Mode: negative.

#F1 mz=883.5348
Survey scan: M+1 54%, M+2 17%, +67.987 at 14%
78.9577|9.4 100.8857|1.8 108.1091|1.8 152.9948|13.9[C3H6O5P-]
157.0642|2.1 223.0014|13.2[C6H8O7P-] 241.0118|47.8[C6H10O8P-] 259.0222|4.2[C6H12O9P-]
259.2426|3.2[C19H31-] 281.2487|49.1[C18H33O2-] 297.0381|5.4[C9H14O9P-] 303.2333|53.0[C20H31O2-]
303.9272|2.1 315.0482|2.0 417.2418|19.4[C21H38O6P-] 497.3396|2.2[C28H50O5P-]
579.2964|18.6 597.3062|5.0 601.2800|3.0 883.5347|100.0[C47H80O13P- (precursor)]
ID: Level 3: PI 18:1_20:4 | C47H81O13P | [M-H]-. Double-bond positions are not determined. Retention time: 436 s. CE 25.

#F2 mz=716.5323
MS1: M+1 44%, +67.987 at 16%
89.0223|29.8 101.0225|37.0 113.0228|16.6 119.0337|17.3
216.9599|10.9 218.8443|12.9 304.7890|10.7 348.8285|10.4
508.4739|92.4[C32H62NO3-] 670.5256|100.0[C38H72NO8- (loss of CH2O2)]
ID: Ion formula C39H74NO10-; adduct and structure open. Class: Sphingolipids. Retention time: 438 s. CE 25.

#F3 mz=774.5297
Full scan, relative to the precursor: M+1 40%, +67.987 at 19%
82.9300|6.2 126.0239|7.3 127.8650|7.2 187.2227|7.0
227.2014|31.9[C14H27O2-] 253.2169|100.0[C16H29O2-] 279.2338|59.8[C18H31O2-] 714.5081|54.6[C39H73NO8P- (loss of C2H4O2)]
ID: Lipid: PC 16:1_16:1 (C40H76NO8P, [M+HCOO]-). Retention time: 448 s. CE 25.

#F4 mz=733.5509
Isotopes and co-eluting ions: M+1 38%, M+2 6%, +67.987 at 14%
83.0898|2.6 84.9029|2.3 153.0647|2.1 168.0420|22.2[C8H8O4-•]
263.2082|2.3 322.7367|2.5 673.5287|100.0[C37H74N2O6P- (loss of C2H4O2)]
ID: sphingomyelin; SM 33:1;O2; C38H77N2O6P; [M+HCOO]-. Retention time: 448 s. CE 25.

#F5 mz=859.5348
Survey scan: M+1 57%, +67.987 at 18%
102.9551|9.6 112.8808|7.7 150.8835|9.7 152.9957|12.5[C3H6O5P-]
241.0114|44.6[C6H10O8P-] 255.2329|33.9[C16H31O2-] 281.2480|14.8[C18H33O2-] 305.2500|42.0
391.2261|21.1[C19H36O6P-] 406.4433|9.2 441.2769|10.2[C24H42O5P-] 551.8460|9.0
553.2800|16.8 859.5332|100.0[C45H80O13P- (precursor)]
ID: PI 16:0_20:3, C45H81O13P, [M-H]-; phosphatidylinositol by its class-specific fragments. Chain lengths come from the fragments; sn-positions and double-bond positions are open. Retention time: 456 s. CE 25.

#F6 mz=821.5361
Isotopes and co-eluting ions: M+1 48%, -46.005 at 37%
87.9871|8.9 102.0142|9.6 135.0876|9.1 152.9948|16.3[C3H6O5P-]
192.7762|8.6 231.0865|8.3[C10H15O6-] 283.2656|100.0 327.2327|23.7[C22H31O2-]
768.8730|11.1 821.5264|56.0[C46H78O10P- (precursor)]
ID: Level 3: PG 18:0_22:6 | C46H79O10P | [M-H]-. Double-bond positions are not determined. Retention time: 456 s. CE 25.

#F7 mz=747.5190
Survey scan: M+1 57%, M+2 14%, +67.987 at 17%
104.1409|2.8 152.9955|4.0 163.0718|3.1 207.8691|2.8
255.2330|92.4[C16H31O2-] 279.7351|2.8 281.2488|100.0[C18H33O2-] 376.0114|3.0
687.5501|14.6 747.5199|38.3[C40H76O10P- (precursor)]
ID: [M-H]- of PG 16:0_18:1, C40H77O10P (rule-based lipid annotation). Chain lengths come from the fragments; sn-positions and double-bond positions are open. Retention time: 457 s. CE 25.

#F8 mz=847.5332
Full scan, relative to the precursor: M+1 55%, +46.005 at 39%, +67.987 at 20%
135.1810|15.6 200.9114|16.3 206.9776|15.6[C5H3O9-] 223.0009|19.3[C6H8O7P-]
241.0116|42.0[C6H10O8P-] 267.2325|38.3[C17H31O2-] 281.2481|24.4[C18H33O2-] 309.2812|36.8
410.2999|14.3 535.2145|15.5 546.4619|15.9 578.3354|16.9
757.5859|18.1 847.5443|100.0
ID: phosphatidylinositol; PI 17:1_18:1; C44H81O13P; [M-H]-. Double-bond positions are not determined. Retention time: 458 s. CE 25.

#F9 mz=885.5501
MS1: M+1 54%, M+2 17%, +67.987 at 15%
78.9574|4.8 152.9950|12.8[C3H6O5P-] 223.0011|12.2[C6H8O7P-] 241.0116|34.0[C6H10O8P-]
281.2487|39.2[C18H33O2-] 297.0389|6.3[C9H14O9P-] 305.2486|45.9[C20H33O2-] 306.7977|2.5
382.0730|2.4 417.2412|16.7[C21H38O6P-] 441.2428|2.9[C30H33O3-] 579.2913|11.4
597.3078|3.5 603.2971|3.1 885.5504|100.0[C47H82O13P- (precursor)]
ID: Head-group and chain ions give phosphatidylinositol: PI 18:1_20:3, C47H83O13P, [M-H]-. Chain lengths come from the fragments; sn-positions and double-bond positions are open. Retention time: 459 s. CE 25.

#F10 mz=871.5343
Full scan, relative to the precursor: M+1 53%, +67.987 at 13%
81.0432|11.1 133.0428|12.8 241.0117|38.3[C6H10O8P-] 269.2482|32.1[C17H33O2-]
298.7270|13.5 303.2331|56.5[C20H31O2-] 369.4399|13.0 405.2429|30.1[C27H33O3-]
567.2952|16.4[C26H48O11P-] 603.9392|14.2 746.3241|15.0 871.5303|100.0[C46H80O13P- (precursor)]
ID: Level 3: PI 17:0_20:4 | C46H81O13P | [M-H]-. Retention time: 459 s. CE 25.

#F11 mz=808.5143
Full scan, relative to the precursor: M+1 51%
78.9568|23.5 152.9948|55.4 159.1509|13.5 182.2152|14.6
245.0560|14.3 283.2637|100.0[C18H35O2-] 301.2180|17.4[C20H29O2-] 312.9923|15.9
314.0325|12.6 419.2570|44.8[C21H40O6P-] 440.3752|13.5[C26H50NO4-] 721.4802|41.7[C41H70O8P- (loss of C3H5NO2)]
808.5047|19.7[C44H75NO10P- (precursor)]
ID: [M-H]- of PS 18:0_20:5, C44H76NO10P (rule-based lipid annotation). Double-bond positions are not determined. Retention time: 463 s. CE 25.

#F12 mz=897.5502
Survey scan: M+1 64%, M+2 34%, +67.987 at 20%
222.0519|25.7 223.0005|36.6[C6H8O7P-] 241.0114|81.2[C6H10O8P-] 295.2646|64.0[C19H35O2-]
303.2324|61.6[C20H31O2-] 431.2538|28.7 581.0551|56.6 581.1328|41.3
581.2177|37.6 828.9716|28.4 853.6421|27.4 865.3466|30.2
897.5425|100.0[C48H82O13P- (precursor)]
ID: phosphatidylinositol; PI 19:1_20:4; C48H83O13P; [M-H]-. Retention time: 463 s. CE 25.

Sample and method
Organism or sample type: Homo sapiens
Instrument: Thermo Q Exactive Orbitrap
This injection: a blank or control run
Run details: extract: methanol-chloroform lipid extraction; genotype: control shRNA (shNC); medium: DMEM with 10% fetal bovine serum; material: renal cancer cells; method: negative ion mode; strain: RCC4
Dataset: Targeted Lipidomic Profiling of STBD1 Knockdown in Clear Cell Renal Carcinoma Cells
